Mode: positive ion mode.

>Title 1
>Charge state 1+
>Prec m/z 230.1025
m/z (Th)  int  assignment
184.097  100  C9H14NO3+ (CH2O2 lost)
55.054  45  C4H7+
72.080  38  C4H10N+
130.050  16  C5H8NO3+
85.028  14  C4H5O2+
59.049  13  C3H7O+
84.044  13  C4H6NO+
84.080  10  C5H10N+
101.059  8  C5H9O2+
230.103  8  C10H16NO5+ (precursor)
73.064  7  C4H9O+
94.065  7  C6H8N+
57.033  7  C3H5O+
122.060  7  C7H8NO+
126.091  6  C7H12NO+
98.060  5  C5H8NO+
83.049  5  C5H7O+
166.050  4  C8H8NO3+ (C2H8O2 lost)
124.039  4  C6H6NO2+
70.065  4
102.055  4
148.039  3
96.044  3
155.983  3
194.045  3
156.102  3
143.983  3
112.076  3
Ion formula C10H16NO5+; adduct and structure open. Likely class: Carboxylic acids and derivatives. RT = 1.7 min

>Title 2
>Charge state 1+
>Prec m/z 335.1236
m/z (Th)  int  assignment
87.044  100  C4H7O2+
163.050  48  C8H7N2O2+
335.124  34  C16H19N2O6+ (precursor)
289.119  25  C15H17N2O4+ (CH2O2 lost)
159.091  21  C10H11N2+
119.060  19  C7H7N2+
249.087  17  C12H13N2O4+ (C4H6O2 lost)
145.039  8  C8H5N2O+
85.028  8  C4H5O2+
231.076  6  C12H11N2O3+
205.097  4
158.084  3
317.113  2
Ion formula probably C16H19N2O6+. RT = 1.7 min

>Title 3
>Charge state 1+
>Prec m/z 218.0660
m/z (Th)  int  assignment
84.044  100  C4H6NO+
136.039  65  C7H6NO2+ (CH6O4 lost)
108.044  54  C6H6NO+
70.029  49  C3H4NO+
80.049  37  C5H6N+
154.050  36  C7H8NO3+ (CH2O2 + H2O lost)
82.065  34  C5H8N+
182.045  32  C8H8NO4+ (2 H2O lost)
85.028  21  C4H5O2+
126.055  21  C6H8NO2+ (C2H4O4 lost)
68.049  15  C4H6N+
110.060  11  C6H8NO+
88.039  10  C3H6NO2+
102.055  8  C4H8NO2+
56.049  7  C3H6N+
130.050  6  C5H8NO3+ (C3H4O3 lost)
128.070  6  C6H10NO2+ (C2H2O4 lost)
114.055  5  C5H8NO2+
68.013  4
158.044  3
57.033  3
112.039  3
156.065  3
68.997  2
86.023  2
C8H12NO6+; most likely C8H11NO6 as [M+H]+. No structure assigned. Likely class: Carboxylic acids and derivatives. RT = 1.7 min.
Candidates for C8H11NO6 [M+H]+, with the chance of each: 12% O=C(O)C=CNC(CCC(=O)O)C(=O)O (in silico) | 88% none of these

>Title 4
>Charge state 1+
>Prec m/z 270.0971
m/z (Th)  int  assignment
140.070  100  C7H10NO2+
85.028  52  C4H5O2+
270.097  13  C12H16NO6+ (precursor)
57.033  8  C3H5O+
84.044  4
131.034  3
178.086  2
206.081  2
Ion formula C12H16NO6+; adduct and structure open. Likely class: Carboxylic acids and derivatives. RT = 1.8 min

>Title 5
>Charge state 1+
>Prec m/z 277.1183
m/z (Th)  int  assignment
277.118  100  C14H17N2O4+ (precursor)
147.091  95  C9H11N2+
159.091  20  C10H11N2+
146.083  18  C9H10N2+•
259.107  11  C14H15N2O3+ (H2O lost)
173.107  11  C11H13N2+
85.028  8  C4H5O2+
187.086  8  C11H11N2O+ (C3H6O3 lost)
84.044  7  C4H6NO+
217.097  6  C12H13N2O2+ (C2H4O2 lost)
204.089  5
145.076  5  C9H9N2+
139.058  3
231.113  2
130.049  2
160.099  2
185.108  2
C14H17N2O4+; most likely C14H16N2O4 as [M+H]+. No structure assigned. Likely class: Carboxylic acids and derivatives. RT = 1.8 min.
Candidates for C14H16N2O4 [M+H]+, with the chance of each: 15% Cc1cc2ncn(C(CCC(=O)O)C(=O)O)c2cc1C (in silico) | 85% none of these

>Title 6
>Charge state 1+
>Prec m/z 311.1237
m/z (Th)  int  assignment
136.075  100  C8H10NO+ tyrosine immonium
165.054  61  C9H9O3+ (piece *C(Cc1ccc(O)cc1)C(=O)O)
84.044  43  C4H6NO+
123.044  40  C7H7O2+
182.081  26  C9H12NO3+ (piece *NC(Cc1ccc(O)cc1)C(=O)O)
147.044  24  C9H7O2+
119.049  24  C8H7O+
130.050  14  C5H8NO3+ (piece *C(=O)CCC(N)C(=O)O)
162.022  12
202.086  9  C12H12NO2+
87.044  5
91.054  4  C7H7+ benzyl/tropylium
74.006  3
311.123  3  C14H19N2O6+ (precursor)
248.091  3  C13H14NO4+ (CH5NO2 lost)
116.016  2
95.049  2  C6H7O+ (piece *c1ccc(O)cc1)
148.006  2
207.112  2
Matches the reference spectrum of Glutamyltyrosine. Formula C14H18N2O6, ion [M+H]+, structure Oc1ccc(CC(NC(=O)CCC(N)C(=O)O)C(=O)O)cc1. Compound class: Carboxylic acids and derivatives. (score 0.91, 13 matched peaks). RT = 1.8 min

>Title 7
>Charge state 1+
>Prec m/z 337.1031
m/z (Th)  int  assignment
263.102  100  C13H15N2O4+ (C2H2O3 lost)
217.097  58  C12H13N2O2+
337.103  55  C15H17N2O7+ (precursor)
247.108  51  C13H15N2O3+ (C2H2O4 lost)
151.086  30  C8H11N2O+
245.092  27  C13H13N2O3+ (C2H4O4 lost)
85.028  24  C4H5O2+
201.102  21  C12H13N2O+
163.087  21  C9H11N2O+
293.113  17  C14H17N2O5+ (CO2 lost)
84.044  17  C4H6NO+
209.092  16  C10H13N2O3+
133.076  16  C8H9N2+
133.032  16
309.108  16  C14H17N2O6+ (CO lost)
142.050  14  C6H8NO3+
150.058  14
114.055  14  C5H8NO2+
281.113  14  C13H17N2O5+ (C2O2 lost)
132.044  13  C8H6NO+
291.097  13  C14H15N2O5+ (CH2O2 lost)
104.052  12
118.065  12  C8H8N+
179.081  11  C9H11N2O2+
189.102  10  C11H13N2O+
229.097  9  C13H13N2O2+
207.113  9  C11H15N2O2+
146.059  8  C9H8NO+
Ion formula probably C15H17N2O7+. RT = 1.8 min

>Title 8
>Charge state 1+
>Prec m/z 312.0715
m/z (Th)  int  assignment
136.039  100  C7H6NO2+
85.028  82  C4H5O2+
154.050  77  C7H8NO3+
222.076  77  C11H12NO4+ (C2H2O4 lost)
148.076  67  C9H10NO+
182.045  49  C8H8NO4+
192.065  40  C10H10NO3+
194.081  40  C10H12NO3+
136.076  31  C8H10NO+
220.061  31  C11H10NO4+ (C2H4O4 lost)
84.044  29  C4H6NO+
137.079  26
166.058  20
164.034  20  C8H6NO3+
266.066  19  C12H12NO6+ (CH2O2 lost)
164.071  16  C9H10NO2+
165.055  15  C9H9O3+
240.087  14  C11H14NO5+ (C2O3 lost)
123.044  14  C7H7O2+
176.071  13  C10H10NO2+
110.060  12  C6H8NO+
108.044  11  C6H6NO+
182.081  11  C9H12NO3+
119.049  10  C8H7O+
183.085  10
120.081  10  C8H10N+
238.071  9  C11H12NO5+ (C2H2O3 lost)
138.055  9  C7H8NO2+
Ion formula C13H14NO8+; adduct and structure open. RT = 1.8 min

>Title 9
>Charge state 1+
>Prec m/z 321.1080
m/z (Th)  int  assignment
145.076  100  C9H9N2+
275.102  80  C14H15N2O4+ (CH2O2 lost)
85.028  40  C4H5O2+
118.065  21  C8H8N+
321.108  20  C15H17N2O6+ (precursor)
229.097  13  C13H13N2O2+ (C2H4O4 lost)
257.091  10  C14H13N2O3+ (CH2O2 + H2O lost)
174.055  10  C10H8NO2+
146.060  7  C9H8NO+
191.081  6  C10H11N2O2+
84.044  6  C4H6NO+
293.112  5
144.068  4
192.065  4
130.065  4
149.058  3
160.061  3
165.039  3
245.831  3
163.087  3
130.049  3
98.060  3
87.044  3
183.091  3
70.065  3
109.075  3
131.033  3
208.188  2
C15H17N2O6+; most likely C15H16N2O6 as [M+H]+. No structure assigned. Likely class: Carboxylic acids and derivatives. RT = 1.8 min.
Candidates for C15H16N2O6 [M+H]+, with the chance of each: 11% N#Cc1ccccc1CC(NC(CCC(=O)O)C(=O)O)C(=O)O (in silico) | 9% N#Cc1ccc(CC(NC(CCC(=O)O)C(=O)O)C(=O)O)cc1 (in silico) | 80% none of these

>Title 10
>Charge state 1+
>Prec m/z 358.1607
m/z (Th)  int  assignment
184.060  100  C8H10NO4+
138.055  76  C7H8NO2+
267.098  42  C12H15N2O5+ (C3H9NO2 lost)
84.044  41  C4H6NO+
313.104  21
172.060  15  C7H10NO4+
130.050  11  C5H8NO3+
156.065  10  C7H10NO3+
126.055  9  C6H8NO2+
114.055  9  C5H8NO2+
85.028  8  C4H5O2+
228.087  8  C10H14NO5+
182.044  7  C8H8NO4+
142.050  7  C6H8NO3+
110.060  6  C6H8NO+
74.023  6  C2H4NO2+
252.086  6  C12H14NO5+
154.051  5  C7H8NO3+
70.065  5  C4H8N+
84.081  5  C5H10N+
96.044  5  C5H6NO+
164.070  5  C9H10NO2+
148.061  4  C5H10NO4+
126.091  4
323.769  4
Ion formula C15H24N3O7+; adduct and structure open. Likely class: Carboxylic acids and derivatives. RT = 1.8 min

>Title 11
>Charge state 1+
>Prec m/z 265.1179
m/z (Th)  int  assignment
265.118  100  C13H17N2O4+ (precursor)
135.091  54  C8H11N2+
173.107  42  C11H13N2+ (C2H4O4 lost)
108.080  33  C7H10N+
219.113  31  C12H15N2O2+ (CH2O2 lost)
247.108  22  C13H15N2O3+ (H2O lost)
118.065  16  C8H8N+
85.028  16  C4H5O2+
201.102  14  C12H13N2O+ (CH2O2 + H2O lost)
136.075  13  C8H10NO+
161.107  9  C10H13N2+
136.095  8
122.071  7
69.070  7  C5H9+
81.070  6  C6H9+
87.043  6  C4H7O2+
149.082  5
95.085  5  C7H11+
84.044  5  C4H6NO+
120.081  5  C8H10N+
94.065  4  C6H8N+
134.084  4
126.054  4  C6H8NO2+
67.054  4  C5H7+
133.076  3  C8H9N2+
147.090  3
219.077  3
85.933  3
Ion formula C13H17N2O4+; adduct and structure open. RT = 1.8 min

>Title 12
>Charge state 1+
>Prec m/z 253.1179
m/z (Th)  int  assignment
253.118  100  C12H17N2O4+ (precursor)
123.091  61  C7H11N2+
122.083  52  C7H10N2+•
107.073  26  C7H9N+•
189.102  24  C11H13N2O+ (CH2O2 + H2O lost)
207.113  24  C11H15N2O2+ (CH2O2 lost)
235.108  22  C12H15N2O3+ (H2O lost)
161.107  17  C10H13N2+ (C2H4O4 lost)
124.075  9  C7H10NO+
135.091  6  C8H11N2+
149.107  6  C9H13N2+
108.080  4  C7H10N+
95.073  4
135.104  4
156.066  3  C7H10NO3+ (C5H7NO lost)
85.028  3  C4H5O2+
139.062  3
147.092  2
84.044  2
133.076  2
235.081  2
191.117  2
106.064  2
94.065  2
134.084  2
87.043  2
149.071  1
180.089  1
Ion formula C12H17N2O4+; adduct and structure open. Likely class: Carboxylic acids and derivatives. RT = 1.9 min

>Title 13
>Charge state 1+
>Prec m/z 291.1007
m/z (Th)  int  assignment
114.037  100  C5H8NS+
112.021  87  C5H6NS+
114.055  46  C5H8NO2+
70.065  27  C4H8N+
128.070  16  C6H10NO2+
116.070  15  C5H10NO2+
140.016  12  C6H6NOS+
102.037  8  C4H8NS+
255.080  8  C11H15N2O3S+ (2 H2O lost)
68.049  8  C4H6N+
130.032  7  C5H8NOS+
84.044  7  C4H6NO+
81.057  6
85.010  4
85.028  2
161.071  2
C11H19N2O5S+; most likely C11H18N2O5S as [M+H]+. No structure assigned. Likely class: Carboxylic acids and derivatives. RT = 1.9 min

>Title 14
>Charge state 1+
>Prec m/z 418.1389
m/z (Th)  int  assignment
144.065  100  C6H10NO3+
97.028  50  C5H5O2+
128.045  17  C4H6N3O2+
98.060  14  C5H8NO+
110.035  12  C4H4N3O+
127.061  11  C4H7N4O+
110.071  11  C5H8N3+
227.066  11  C9H11N2O5+
134.026  9  C4H8NO2S+
130.050  9  C5H8NO3+
186.059  8
169.032  8  C8H9O2S+
88.021  8  C3H6NS+
84.044  8  C4H6NO+
118.032  8  C4H8NOS+
228.070  8
232.063  7  C9H14NO4S+
85.028  7  C4H5O2+
344.062  5
C15H24N5O7S+; most likely C15H23N5O7S as [M+H]+. No structure assigned. RT = 1.9 min.
Candidates for C15H23N5O7S [M+H]+, with the chance of each: 19% CC(=O)NC(CCSCC1OC(n2cnc(C(N)=O)c2N)C(O)C1O)C(=O)O (in silico) | 81% none of these

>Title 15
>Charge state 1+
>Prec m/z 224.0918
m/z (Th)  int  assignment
224.092  100  C11H14NO4+ (precursor)
206.081  29  C11H12NO3+ (H2O lost)
132.081  25  C9H10N+ (C2H4O4 lost)
160.076  14  C10H10NO+ (CH2O2 + H2O lost)
117.057  11  C8H7N+•
144.081  9  C10H10N+ (CH4O4 lost)
84.044  8  C4H6NO+
94.065  7  C6H8N+
150.055  6  C8H8NO2+ (C3H6O2 lost)
188.071  6  C11H10NO2+ (2 H2O lost)
122.060  5  C7H8NO+
91.054  5  C7H7+
105.070  4  C8H9+
85.028  4  C4H5O2+
178.087  3  C10H12NO2+ (CH2O2 lost)
131.073  2
178.072  2
150.091  2  C9H12NO+ (C2H2O3 lost)
112.039  2  C5H6NO2+
115.054  2  C9H7+
79.054  2  C6H7+
196.061  1  C9H10NO4+ (C2H4 lost)
82.065  1  C5H8N+
130.065  1  C9H8N+ (C2H6O4 lost)
134.060  1
92.062  1
145.052  1
93.070  1
Ion formula C11H14NO4+; adduct and structure open. RT = 1.9 min

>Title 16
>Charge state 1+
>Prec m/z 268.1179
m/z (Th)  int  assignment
85.028  100  C4H5O2+
110.060  68  C6H8NO+
120.044  60  C7H6NO+
158.060  50  C10H8NO+
136.062  49
218.082  33  C12H12NO3+ (CH6O2 lost)
240.087  28  C11H14NO5+ (C2H4 lost)
176.071  27  C10H10NO2+ (C3H8O3 lost)
190.086  24  C11H12NO2+ (C2H6O3 lost)
148.075  22  C9H10NO+
268.119  22  C13H18NO5+ (precursor)
174.091  21  C11H12NO+ (C2H6O4 lost)
92.049  20  C6H6N+
145.089  18  C10H11N+•
250.072  15
57.033  15  C3H5O+
236.092  15  C12H14NO4+ (CH4O lost)
146.060  15  C9H8NO+
138.055  14  C7H8NO2+
176.107  14  C11H14NO+ (C2H4O4 lost)
222.077  14
87.044  14  C4H7O2+
172.076  13  C11H10NO+ (C2H8O4 lost)
138.091  13  C8H12NO+
144.081  13  C10H10N+
162.091  12  C10H12NO+
134.060  12  C8H8NO+
84.044  12  C4H6NO+
C13H18NO5+; most likely C13H17NO5 as [M+H]+. No structure assigned. RT = 2.0 min

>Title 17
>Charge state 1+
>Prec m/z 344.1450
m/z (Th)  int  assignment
84.044  100  C4H6NO+
130.050  35  C5H8NO3+
170.081  19  C8H12NO3+
104.070  17  C4H10NO2+
223.071  10  C10H11N2O4+
142.086  10  C7H12NO2+
241.082  9  C10H13N2O5+
124.075  9  C7H10NO+
167.081  6  C8H11N2O2+
195.076  5  C9H11N2O3+
298.140  3
233.113  3
280.129  3
102.055  2
129.066  2
Ion formula C14H22N3O7+; adduct and structure open. Likely class: Carboxylic acids and derivatives. RT = 2.0 min

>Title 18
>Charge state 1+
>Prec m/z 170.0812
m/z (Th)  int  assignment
96.080  100  C6H10N+ (C2H2O3 lost)
70.958  60
124.075  42  C7H10NO+ (CH2O2 lost)
56.049  34  C3H6N+
58.065  32  C3H8N+
68.049  24  C4H6N+
88.968  23
84.044  17  C4H6NO+ (C4H6O2 lost)
142.086  15  C7H12NO2+ (CO lost)
146.974  13
93.057  12  C6H7N+•
110.060  12  C6H8NO+ (C2H4O2 lost)
55.934  10
84.081  9  C5H10N+ (C3H2O3 lost)
70.065  8  C4H8N+
82.065  8  C5H8N+ (C3H4O3 lost)
134.060  8  C8H8NO+ (2 H2O lost)
152.070  7  C8H10NO2+ (H2O lost)
69.070  7  C5H9+
79.054  7  C6H7+ (C2H5NO3 lost)
105.955  7
72.937  6
92.049  6  C6H6N+ (C2H6O3 lost)
90.948  6
85.028  6  C4H5O2+ (C4H7NO lost)
96.044  5  C5H6NO+ (C3H6O2 lost)
93.070  5  C7H9+ (CH3NO3 lost)
152.143  4
Ion formula C8H12NO3+; adduct and structure open. Co-elutes with scan 17, which gives this ion as a fragment: possibly formed in the source. RT = 2.0 min

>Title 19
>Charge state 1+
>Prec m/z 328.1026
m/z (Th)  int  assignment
181.049  100  C9H9O4+
84.044  42  C4H6NO+
156.065  41  C7H10NO3+
85.028  23  C4H5O2+
228.087  22  C10H14NO5+
83.049  13  C5H7O+
180.065  13  C9H10NO3+
118.032  13
218.081  12  C12H12NO3+
97.028  12  C5H5O2+
130.050  11  C5H8NO3+
136.075  11  C8H10NO+
282.098  10
163.024  9  C5H7O6+
164.017  8
182.081  8  C9H12NO3+
328.103  8  C14H18NO8+ (precursor)
264.087  8  C13H14NO5+ (CH2O2 + H2O lost)
165.021  7
162.022  7
135.080  7  C9H11O+
152.070  7  C8H10NO2+
102.054  7  C4H8NO2+
138.055  7  C7H8NO2+
110.060  7  C6H8NO+
222.075  6  C11H12NO4+
153.055  6  C8H9O3+
164.070  6  C9H10NO2+
C14H18NO8+; most likely C14H17NO8 as [M+H]+. No structure assigned. Likely class: Carboxylic acids and derivatives. RT = 2.0 min

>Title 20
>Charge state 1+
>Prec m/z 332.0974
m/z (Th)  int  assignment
182.045  100  C8H8NO4+
84.044  86  C4H6NO+
200.055  52  C8H10NO5+
130.050  51  C5H8NO3+
148.060  45  C5H10NO4+
154.049  35  C7H8NO3+
136.039  34  C7H6NO2+
108.044  28  C6H6NO+
226.072  25  C10H12NO5+
156.065  24  C7H10NO3+
85.028  23  C4H5O2+
174.076  21  C7H12NO4+
102.055  19  C4H8NO2+
70.028  19  C3H4NO+
110.060  15  C6H8NO+
128.070  14  C6H10NO2+
82.065  12  C5H8N+
286.092  12  C12H16NO7+ (CH2O2 lost)
244.082  9  C10H14NO6+ (C3H4O3 lost)
139.039  9  C7H7O3+
111.044  7  C6H7O2+
97.028  7  C5H5O2+
222.075  7  C11H12NO4+
126.055  6  C6H8NO2+
114.055  6  C5H8NO2+
86.096  5  C5H12N+
268.081  5  C12H14NO6+ (CH2O2 + H2O lost)
96.044  5  C5H6NO+
Ion formula C13H18NO9+; adduct and structure open. Likely class: Carboxylic acids and derivatives. RT = 2.0 min

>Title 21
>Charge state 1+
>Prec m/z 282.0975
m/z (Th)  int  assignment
152.070  100  C8H10NO2+
85.028  77  C4H5O2+
134.060  17  C8H8NO+
57.033  12  C3H5O+
282.098  9  C13H16NO6+ (precursor)
131.034  7  C5H7O4+
134.096  5  C9H12N+
110.060  3
236.092  2
165.102  2
136.062  2
106.065  2
190.087  2
Ion formula C13H16NO6+; adduct and structure open. Likely class: Carboxylic acids and derivatives. RT = 2.0 min

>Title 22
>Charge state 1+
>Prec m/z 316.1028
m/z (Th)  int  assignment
96.044  100  C5H6NO+
122.060  43  C7H8NO+
136.039  37  C7H6NO2+
206.081  37  C11H12NO3+
226.071  36  C10H12NO5+ (C3H6O3 lost)
138.055  36  C7H8NO2+
85.028  36  C4H5O2+
84.044  35  C4H6NO+
252.087  34  C12H14NO5+ (CH2O2 + H2O lost)
140.070  31  C7H10NO2+
270.097  30  C12H16NO6+ (CH2O2 lost)
178.086  29  C10H12NO2+
217.130  28
224.092  27  C11H14NO4+ (C2H4O4 lost)
108.044  27  C6H6NO+
84.080  25  C5H10N+
86.060  25  C4H8NO+
103.039  25  C4H7O3+
70.065  23  C4H8N+
234.077  22  C12H12NO4+ (CH6O4 lost)
182.045  22  C8H8NO4+
154.050  20  C7H8NO3+
110.023  20  C5H4NO2+
130.050  16  C5H8NO3+
150.055  16  C8H8NO2+
164.034  15  C8H6NO3+
256.082  14  C11H14NO6+ (C2H4O2 lost)
110.060  13  C6H8NO+
C13H18NO8+; most likely C13H17NO8 as [M+H]+. No structure assigned. RT = 2.0 min

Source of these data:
Organism: Amycolatopsis japonicum
Instrument: Orbitrap ID-X
Preparation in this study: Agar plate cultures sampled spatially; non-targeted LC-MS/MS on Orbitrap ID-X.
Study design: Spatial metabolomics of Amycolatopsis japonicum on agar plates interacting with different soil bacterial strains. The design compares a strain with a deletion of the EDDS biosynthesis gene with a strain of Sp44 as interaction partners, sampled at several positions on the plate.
Setting: agar plate
Dataset: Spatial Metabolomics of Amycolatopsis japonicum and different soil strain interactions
